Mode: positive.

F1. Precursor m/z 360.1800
DOMINANT (> 50 %): 163.075 [C10H11O2+]. MAJOR (15–50 %): 105.033 [C7H5O+]; 123.044 [C7H7O2+]; 139.039 [C7H7O3+]. MINOR (4–15 %): 70.065; 73.029 [C3H5O2+]; 87.044 [C4H7O2+]; 137.059 [C8H9O2+]; 149.060 [C9H9O2+]; 163.039 [C9H7O3+]; 164.079; 177.018 [C9H5O4+]; 181.049 [C9H9O4+]; 181.085 [C10H13O3+]; 209.045 [C10H9O5+]; 295.101.
-> Ion C20H26NO5+, likely [M+NH4]+ of C20H22O5; structure open. (p = 0.94). Retention 89 s.
Structure candidates for C20H22O5 [M+NH4]+, most likely first: Di(propylene glycol) dibenzoate, CC(COCC(C)OC(=O)c1ccccc1)OC(=O)c1ccccc1 0.09 | Nodulisporin F, CCCC(=O)c1c(O)ccc(C2CC(C)Oc3cccc(O)c32)c1O 0.05 | none of these 0.86

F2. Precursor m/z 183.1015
DOMINANT (> 50 %): 99.044 [C5H7O2+ loss of C5H8O]; 123.080 [C8H11O+ loss of C2H4O2]; 125.060 [C7H9O2+ loss of C3H6O]; 137.096 [C9H13O+ loss of CH2O2]; 165.091 [C10H13O2+ loss of H2O]; 183.102 [C10H15O3+ (precursor)]. MAJOR (15–50 %): 93.070 [C7H9+ loss of C3H6O3]; 95.086 [C7H11+ loss of C3H4O3]; 97.065 [C6H9O+ loss of C4H6O2]; 119.086 [C9H11+ loss of CH2O2 + H2O]; 147.080 [C10H11O+ loss of 2 H2O]; 155.107 [C9H15O2+ loss of CO]. MINOR (4–15 %): 67.055 [C5H7+]; 71.049 [C4H7O+]; 81.070 [C6H9+]; 83.049 [C5H7O+]; 95.049 [C6H7O+ loss of C4H8O2]; 101.060 [C5H9O2+ loss of C5H6O]; 105.070 [C8H9+ loss of C2H6O3]; 109.065 [C7H9O+ loss of C3H6O2]; 109.101 [C8H13+ loss of C2H2O3]; 113.964; 124.084; 126.063; 127.075 [C7H11O2+ loss of C3H4O]; 138.100; 141.091 [C8H13O2+ loss of C2H2O]; 166.095.
-> Ion formula C10H15O3+; adduct and structure open. (p = 1.00). Retention 93 s.

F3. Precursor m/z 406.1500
DOMINANT (> 50 %): 151.039 [C8H7O3+]; 303.086 [C16H15O6+]. MAJOR (15–50 %): 104.071 [C4H10NO2+]; 304.089. MINOR (4–15 %): 87.044 [C4H7O2+]; 123.044 [C7H7O2+]; 139.039 [C7H7O3+]; 147.044 [C9H7O2+]; 163.039 [C9H7O3+]; 165.055 [C9H9O3+]; 181.050 [C9H9O4+]; 193.050 [C10H9O4+]; 285.074 [C16H13O5+].
-> Ion C20H24NO8+, likely [M+H]+ of C20H23NO8; structure open. Likely class: Flavonoids. (p = 0.95). Retention 89 s.
Structure candidates for C20H23NO8 [M+H]+, most likely first: O=C(O)CCCNCc1c(O)cc(O)c2c1OC(c1ccc(O)c(O)c1)C(O)C2 (in silico) 0.20 | none of these 0.80

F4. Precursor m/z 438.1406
DOMINANT (> 50 %): 123.044 [C7H7O2+]; 289.070 [C15H13O6+]. MAJOR (15–50 %): 139.039 [C7H7O3+]; 167.070 [C9H11O3+]; 290.074. MINOR (4–15 %): 124.048; 151.039 [C8H7O3+]; 159.044 [C10H7O2+]; 163.039 [C9H7O3+]; 177.054 [C10H9O3+]; 187.039 [C11H7O3+]; 223.094; 243.065 [C14H11O4+].
-> Ion C20H24NO10+, likely [M+NH4]+ of C20H20O10; structure open. (p = 0.99). Retention 89 s.

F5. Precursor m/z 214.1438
DOMINANT (> 50 %): 71.049 [C4H7O+]; 81.070 [C6H9+]; 93.070 [C7H9+]; 95.049 [C6H7O+]; 95.086 [C7H11+]; 107.086 [C8H11+]; 109.065 [C7H9O+]; 127.112 [C8H15O+ loss of C3H5NO2]; 135.080 [C9H11O+ loss of C2H9NO2]; 153.091 [C9H13O2+ loss of C2H7NO]; 155.107 [C9H15O2+ loss of C2H5NO]; 197.117 [C11H17O3+ loss of NH3]. MAJOR (15–50 %): 85.029 [C4H5O2+]; 85.065 [C5H9O+]; 99.044 [C5H7O2+]; 109.101 [C8H13+]; 111.044 [C6H7O2+]; 111.080 [C7H11O+]; 123.080 [C8H11O+ loss of C3H9NO2]; 125.060 [C7H9O2+ loss of C4H11NO]; 125.096 [C8H13O+ loss of C3H7NO2]; 129.055 [C6H9O3+ loss of C5H11N]; 133.101 [C10H13+ loss of CH7NO3]; 137.060 [C8H9O2+ loss of C3H11NO]; 137.096 [C9H13O+ loss of C2H7NO2]; 149.096 [C10H13O+ loss of CH7NO2]; 151.039; 151.076 [C9H11O2+ loss of C2H9NO]; 151.112 [C10H15O+ loss of CH5NO2]; 155.070 [C8H11O3+ loss of C3H9N]; 167.107 [C10H15O2+ loss of CH5NO]; 174.025; 177.091; 179.107 [C11H15O2+ loss of H2O + NH3]; 183.031; 195.101.
-> Ion C11H20NO3+, likely [M+NH4]+ of C11H16O3; structure open. (p = 0.96). Retention 95 s.

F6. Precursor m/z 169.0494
DOMINANT (> 50 %): 123.080; 141.055 [C7H9O3+ loss of CO]; 169.050 [C8H9O4+ (precursor)]. MAJOR (15–50 %): 95.086; 109.028 [C6H5O2+ loss of C2H4O2]; 126.031 [C6H6O3+•]; 151.075. MINOR (4–15 %): 79.054 [C6H7+ loss of C2H2O4]; 81.034 [C5H5O+ loss of C3H4O3]; 81.070 [C6H9+ loss of C2O4]; 97.065 [C6H9O+ loss of C2O3]; 105.070; 109.065; 111.044 [C6H7O2+ loss of C2H2O2]; 124.084; 125.060 [C7H9O2+ loss of CO2]; 142.058; 154.026.
-> Ion C8H9O4+, likely [M+H]+ of C8H8O4; structure open. (p = 0.96). Retention 88 s.
Structure candidates for C8H8O4 [M+H]+, most likely first: 2,6-Dimethoxyquinone, COC1=CC(=O)C=C(OC)C1=O 0.18 | 2,5-Dimethoxy-1,4-benzoquinone, COC1=CC(=O)C(OC)=CC1=O 0.14 | 4,5-dimethoxycyclohexa-3,5-diene-1,2-dione, COC1=CC(=O)C(=O)C=C1OC 0.05 | 3,5-dimethoxycyclohexa-3,5-diene-1,2-dione, COC1=CC(=O)C(=O)C(OC)=C1 0.04 | none of these 0.59

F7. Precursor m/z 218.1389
DOMINANT (> 50 %): 183.102 [C10H15O3+ loss of H2O + NH3]. MAJOR (15–50 %): 99.044 [C5H7O2+]; 165.091 [C10H13O2+ loss of 2 H2O + NH3]. MINOR (4–15 %): 119.086 [C9H11+ loss of CH9NO4]; 123.080 [C8H11O+ loss of C2H9NO3]; 127.075 [C7H11O2+ loss of C3H9NO2]; 137.096 [C9H13O+ loss of CH7NO3]; 141.091 [C8H13O2+ loss of C2H7NO2]; 144.081; 155.107 [C9H15O2+ loss of CH5NO2]; 184.105.
-> Ion C10H20NO4+, likely [M+NH4]+ of C10H16O4; structure open. (p = 0.98). Retention 96 s.
Structure candidates for C10H16O4 [M+NH4]+, most likely first: 6,9-dioxo-decanoic acid, CC(=O)CCC(=O)CCCCC(=O)O 0.18 | none of these 0.82

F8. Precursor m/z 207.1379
DOMINANT (> 50 %): 84.960; 149.096 [C10H13O+ loss of C3H6O]; 207.138 [C13H19O2+ (precursor)]. MAJOR (15–50 %): 107.086 [C8H11+]; 123.080 [C8H11O+ loss of C5H8O]; 125.986; 143.997; 147.080 [C10H11O+ loss of C3H8O]; 147.117 [C11H15+ loss of C2H4O2]; 161.060; 161.096 [C11H13O+ loss of C2H6O]; 190.122. MINOR (4–15 %): 56.965; 69.034 [C4H5O+]; 83.049 [C5H7O+]; 93.070 [C7H9+]; 95.049 [C6H7O+]; 99.044 [C5H7O2+]; 102.970; 105.033 [C7H5O+]; 105.070 [C8H9+]; 109.065 [C7H9O+ loss of C6H10O]; 119.086 [C9H11+ loss of C4H8O2]; 121.101 [C9H13+ loss of C4H6O2]; 131.085 [C10H11+ loss of C3H8O2]; 135.080 [C9H11O+ loss of C4H8O]; 137.096 [C9H13O+ loss of C4H6O]; 145.101 [C11H13+ loss of C2H6O2]; 149.059 [C9H9O2+ loss of C4H10]; 150.100; 165.091 [C10H13O2+ loss of C3H6]; 165.127 [C11H17O+ loss of C2H2O]; 184.969; 189.091; 189.127 [C13H17O+ loss of H2O]; 197.012.
-> Ion formula C13H19O2+; adduct and structure open. (p = 1.00). Retention 92 s.

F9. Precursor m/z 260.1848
DOMINANT (> 50 %): 143.107 [C8H15O2+]. MAJOR (15–50 %): 86.060; 95.049 [C6H7O+]; 99.044 [C5H7O2+]; 123.080 [C8H11O+]; 125.096 [C8H13O+]; 139.076 [C8H11O2+]; 167.070; 207.102; 260.186 [C13H26NO4+ (precursor)]. MINOR (4–15 %): 71.050 [C4H7O+]; 81.070 [C6H9+]; 93.070 [C7H9+]; 95.086 [C7H11+]; 97.065 [C6H9O+]; 101.060 [C5H9O2+]; 107.086 [C8H11+]; 109.065 [C7H9O+]; 111.080 [C7H11O+]; 121.065 [C8H9O+]; 125.059 [C7H9O2+]; 127.075 [C7H11O2+]; 129.055 [C6H9O3+]; 137.059 [C8H9O2+]; 144.110; 147.081 [C10H11O+]; 151.076; 161.096 [C11H13O+ loss of C2H13NO3]; 165.091 [C10H13O2+ loss of C3H13NO2]; 179.106 [C11H15O2+ loss of C2H11NO2]; 189.091; 199.112; 225.113; 241.039; 242.175 [C13H24NO3+ loss of H2O]; 243.122.
-> Ion formula C13H26NO4+; adduct and structure open. (p = 0.99). Retention 94 s.

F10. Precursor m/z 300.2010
DOMINANT (> 50 %): 89.060 [C4H9O2+ (piece *CCOCCO)]; 133.086 [C6H13O3+ (piece *CCOCCOCCO)]. MAJOR (15–50 %): 177.112; 283.175 [C12H27O7+ loss of NH3]. MINOR (4–15 %): 90.063; 284.178.
-> [M+NH4]+ of C12H26O7: Hexaethylene glycol, OCCOCCOCCOCCOCCOCCO. Likely class: Organooxygen compounds. (p = 0.94). Retention 93 s.
Structure candidates for C12H26O7 [M+NH4]+, most likely first: Hexaethylene glycol, OCCOCCOCCOCCOCCOCCO 0.94 | none of these 0.06

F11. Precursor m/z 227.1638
DOMINANT (> 50 %): 125.096 [C8H13O+]. MAJOR (15–50 %): 69.034 [C4H5O+]; 71.049 [C4H7O+]; 85.065 [C5H9O+]; 99.044 [C5H7O2+]; 107.086 [C8H11+]; 109.065 [C7H9O+]; 109.101 [C8H13+]; 111.044 [C6H7O2+]; 123.080 [C8H11O+]; 125.060 [C7H9O2+]; 139.039; 147.080 [C10H11O+ loss of C3H12O2]; 149.096 [C10H13O+ loss of C3H10O2]; 151.039; 151.112 [C10H15O+ loss of C3H8O2]; 167.070; 183.031; 209.154 [C13H21O2+ loss of H2O]. MINOR (4–15 %): 93.070 [C7H9+]; 95.049 [C6H7O+]; 95.086 [C7H11+]; 97.065 [C6H9O+]; 111.081 [C7H11O+]; 121.101 [C9H13+]; 127.075 [C7H11O2+]; 133.101 [C10H13+ loss of C3H10O3]; 149.060; 151.075; 166.026; 167.107 [C10H15O2+ loss of C3H8O]; 174.026; 177.055; 181.050; 191.143 [C13H19O+ loss of 2 H2O]; 197.012.
-> Ion C13H23O3+, likely [M+H]+ of C13H22O3; structure open. (p = 0.98). Retention 95 s.

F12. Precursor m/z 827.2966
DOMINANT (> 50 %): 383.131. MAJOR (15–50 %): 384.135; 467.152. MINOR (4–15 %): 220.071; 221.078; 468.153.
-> Unassigned. Retention 88 s.

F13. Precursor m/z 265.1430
DOMINANT (> 50 %): 119.086 [C9H11+]; 135.080 [C9H11O+]; 161.096 [C11H13O+]; 165.091 [C10H13O2+]; 175.075 [C11H11O2+ loss of C4H10O2]; 175.112 [C12H15O+ loss of C3H6O3]; 187.112 [C13H15O+ loss of C2H6O3]; 201.127 [C14H17O+ loss of CH2O2 + H2O]; 203.107 [C13H15O2+ loss of C2H6O2]; 247.133 [C15H19O3+ loss of H2O]; 265.143 [C15H21O4+ (precursor)]. MAJOR (15–50 %): 69.034 [C4H5O+]; 93.070 [C7H9+]; 95.049 [C6H7O+]; 95.086 [C7H11+]; 105.070 [C8H9+]; 109.065 [C7H9O+]; 111.044 [C6H7O2+]; 113.060 [C6H9O2+]; 121.065 [C8H9O+]; 123.080 [C8H11O+]; 131.085 [C10H11+]; 137.096 [C9H13O+]; 145.101 [C11H13+]; 147.080 [C10H11O+]; 157.101 [C12H13+]; 159.081 [C11H11O+]; 159.117 [C12H15+]; 173.096 [C12H13O+ loss of C3H8O3]; 173.133 [C13H17+ loss of C2H4O4]; 189.091 [C12H13O2+ loss of C3H8O2]; 193.086 [C11H13O3+ loss of C4H8O]; 199.112 [C14H15O+ loss of CH6O3]; 211.112 [C15H15O+ loss of 3 H2O]; 217.123 [C14H17O2+ loss of CH4O2]; 229.122 [C15H17O2+ loss of 2 H2O].
-> Ion formula C15H21O4+; adduct and structure open. (p = 1.00). Retention 92 s.

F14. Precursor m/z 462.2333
DOMINANT (> 50 %): 265.143 [C15H21O4+]. MAJOR (15–50 %): 247.133 [C15H19O3+]; 266.146. MINOR (4–15 %): 85.028 [C4H5O2+]; 95.049 [C6H7O+]; 109.065 [C7H9O+]; 119.086 [C9H11+]; 135.080 [C9H11O+]; 159.117 [C12H15+]; 161.096 [C11H13O+]; 165.091 [C10H13O2+]; 173.132 [C13H17+]; 175.075 [C11H11O2+]; 175.112 [C12H15O+]; 187.112 [C13H15O+]; 193.086 [C11H13O3+]; 199.112 [C14H15O+]; 201.127 [C14H17O+]; 203.107 [C13H15O2+]; 211.112 [C15H15O+]; 217.123 [C14H17O2+]; 229.122 [C15H17O2+]; 248.136.
-> Ion C21H36NO10+, likely [M+NH4]+ of C21H32O10; structure open. (p = 0.99). Retention 92 s.
Structure candidates for C21H32O10 [M+NH4]+, most likely first: dihydrophaseic acid 4-O-glucoside, CC(C=CC1(O)C2(C)COC1(C)CC(OC1OC(CO)C(O)C(O)C1O)C2)=CC(=O)O 0.28 | CC1C2(OC3OC(CO)C(O)C(O)C3O)CC34CC(=O)OC3(CC(O)C4C)C1(C)CO2 0.05 | none of these 0.67

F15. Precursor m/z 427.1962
DOMINANT (> 50 %): 265.143 [C15H21O4+]. MAJOR (15–50 %): 85.029 [C4H5O2+]; 135.080 [C9H11O+]; 161.096 [C11H13O+]; 175.075 [C11H11O2+]; 187.112 [C13H15O+]; 203.107 [C13H15O2+]; 217.122 [C14H17O2+]; 229.122 [C15H17O2+]; 247.133 [C15H19O3+]; 266.147. MINOR (4–15 %): 69.034 [C4H5O+]; 93.070 [C7H9+]; 95.049 [C6H7O+]; 97.028 [C5H5O2+]; 105.070 [C8H9+]; 109.065 [C7H9O+]; 111.044 [C6H7O2+]; 113.060 [C6H9O2+]; 119.085 [C9H11+]; 121.065 [C8H9O+]; 137.096 [C9H13O+]; 145.101 [C11H13+]; 147.081 [C10H11O+]; 157.101 [C12H13+]; 159.081 [C11H11O+]; 159.117 [C12H15+]; 165.091 [C10H13O2+]; 173.096 [C12H13O+]; 173.133 [C13H17+]; 175.112 [C12H15O+]; 193.086 [C11H13O3+]; 199.111 [C14H15O+]; 201.127 [C14H17O+]; 211.112 [C15H15O+]; 248.135.
-> Ion C21H31O9+, likely [M+H]+ of C21H30O9; structure open. (p = 0.95). Retention 92 s.

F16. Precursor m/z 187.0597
DOMINANT (> 50 %): 155.034 [C7H7O4+ loss of CH4O]. MAJOR (15–50 %): 127.039 [C6H7O3+ loss of C2H4O2]; 141.055 [C7H9O3+ loss of CH2O2]; 151.075. MINOR (4–15 %): 81.070 [C6H9+]; 109.028 [C6H5O2+ loss of C2H6O3]; 109.065 [C7H9O+ loss of CH2O4]; 111.044 [C6H7O2+ loss of C2H4O3]; 123.080; 129.091; 156.037; 169.086; 187.060 [C8H11O5+ (precursor)].
-> Ion C8H11O5+, likely [M+H]+ of C8H10O5; structure open. (p = 0.96). Retention 95 s.
Structure candidates for C8H10O5 [M+H]+, most likely first: 5,6-dimethoxybenzene-1,2,4-triol, COc1c(O)cc(O)c(O)c1OC 0.08 | 3,6-dimethoxybenzene-1,2,4-triol, COc1cc(O)c(OC)c(O)c1O (in silico) 0.07 | 2,4-dimethoxybenzene-1,3,5-triol, COc1c(O)cc(O)c(OC)c1O 0.04 | 4R-Talactone B, COC(=O)CC1=C(O)C(=O)OC1C 0.04 | none of these 0.77

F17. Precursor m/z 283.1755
DOMINANT (> 50 %): 89.060 [C4H9O2+ (piece *CCOCCO)]. MAJOR (15–50 %): 133.086 [C6H13O3+ (piece *CCOCCOCCO)]. MINOR (4–15 %): 177.112 [C8H17O4+ (piece *CCOCCOCCOCCO)]; 283.175 [C12H27O7+ (precursor)].
-> Level 2: Hexaethylene glycol | C12H26O7 | [M+H]+ | OCCOCCOCCOCCOCCOCCO. Compound class: Organooxygen compounds. Retention 94 s.

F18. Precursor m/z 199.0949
DOMINANT (> 50 %): 181.086 [C10H13O3+ loss of H2O]. MAJOR (15–50 %): 93.070 [C7H9+]; 102.091; 121.065 [C8H9O+ loss of C2H6O3]; 199.094. MINOR (4–15 %): 74.097; 83.049 [C5H7O+]; 91.054 [C7H7+]; 95.049 [C6H7O+]; 99.044 [C5H7O2+]; 111.081 [C7H11O+ loss of C3H4O3]; 128.951; 135.080 [C9H11O+ loss of CH2O2 + H2O]; 135.945; 139.075 [C8H11O2+ loss of C2H4O2]; 140.047; 146.961; 149.060 [C9H9O2+ loss of CH6O2]; 153.091 [C9H13O2+ loss of CH2O2]; 158.961; 163.076 [C10H11O2+ loss of 2 H2O]; 166.062 [C9H10O3+•]; 182.090.
-> Ion C10H15O4+, likely [M+H]+ of C10H14O4; structure open. (p = 0.91). Retention 87 s.

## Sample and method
Sample origin: Homo sapiens
Mass spectrometer: Q Exactive
This injection: extract: ethanol-water (9:1); method: C18 reverse phase, positive ESI, Q Exactive; material: arm skin swab; time: day 6
